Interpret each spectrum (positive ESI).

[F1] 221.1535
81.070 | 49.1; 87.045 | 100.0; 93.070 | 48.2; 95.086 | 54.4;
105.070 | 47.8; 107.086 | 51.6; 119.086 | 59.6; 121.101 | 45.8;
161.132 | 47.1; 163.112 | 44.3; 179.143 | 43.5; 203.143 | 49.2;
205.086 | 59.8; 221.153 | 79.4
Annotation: The ion is C14H21O2+. (p = 1.00). Elutes at 4.8 min.
Peaks:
- 81.070 = C6H9+ loss of C8H12O2
- 87.045 = C4H7O2+ loss of C10H14
- 93.070 = C7H9+ loss of C7H12O2
- 95.086 = C7H11+ loss of C7H10O2
- 105.070 = C8H9+ loss of C6H12O2
- 107.086 = C8H11+ loss of C6H10O2
- 119.086 = C9H11+ loss of C5H10O2
- 161.132 = C12H17+ loss of C2H4O2
- 163.112 = C11H15O+ loss of C3H6O
- 179.143 = C12H19O+ loss of C2H2O
- 203.143 = C14H19O+ loss of H2O
- 221.153 = C14H21O2+ precursor

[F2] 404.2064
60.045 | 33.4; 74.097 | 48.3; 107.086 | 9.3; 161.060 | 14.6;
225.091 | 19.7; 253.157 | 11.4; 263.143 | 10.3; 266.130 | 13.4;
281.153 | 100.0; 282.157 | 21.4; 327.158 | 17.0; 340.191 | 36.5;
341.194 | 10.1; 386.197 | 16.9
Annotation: Best ion formula, uncertain: C22H30NO6+. (p = 0.84). Elutes at 4.8 min.
Peaks:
- 60.045 = C2H6NO+
- 74.097 = C4H12N+
- 107.086 = C8H11+
- 161.060 = C10H9O2+
- 225.091 = C15H13O2+ loss of C7H17NO4
- 263.143 = C19H19O+ loss of C3H11NO5
- 266.130 = C18H18O2+•
- 281.153 = C19H21O2+ loss of C3H9NO4
- 340.191 = C21H26NO3+ loss of CH2O2 + H2O
- 386.197 = C22H28NO5+ loss of H2O

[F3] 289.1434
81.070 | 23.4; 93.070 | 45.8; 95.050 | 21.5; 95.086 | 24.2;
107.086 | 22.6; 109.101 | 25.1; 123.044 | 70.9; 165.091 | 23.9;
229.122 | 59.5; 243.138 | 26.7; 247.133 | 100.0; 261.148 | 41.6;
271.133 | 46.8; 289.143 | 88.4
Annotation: The ion is C17H21O4+. (p = 1.00). Elutes at 4.8 min.
Peaks:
- 81.070 = C6H9+
- 93.070 = C7H9+ loss of C10H12O4
- 95.050 = C6H7O+ loss of C11H14O3
- 95.086 = C7H11+ loss of C10H10O4
- 107.086 = C8H11+ loss of C9H10O4
- 109.101 = C8H13+ loss of C9H8O4
- 123.044 = C7H7O2+ loss of C10H14O2
- 165.091 = C10H13O2+ loss of C7H8O2
- 229.122 = C15H17O2+ loss of C2H4O2
- 243.138 = C16H19O2+ loss of CH2O2
- 247.133 = C15H19O3+ loss of C2H2O
- 261.148 = C16H21O3+ loss of CO
- 271.133 = C17H19O3+ loss of H2O
- 289.143 = C17H21O4+ precursor

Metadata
Source given for the study: environmental samples
Acquired on: Q Exactive HF
Preparation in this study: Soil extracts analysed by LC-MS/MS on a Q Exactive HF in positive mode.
Material: forest soil
Setting: forest
Method: positive mode LC-MS/MS, Q Exactive HF
Dataset: Tuebingen Forest Soil Meta-Metabolome
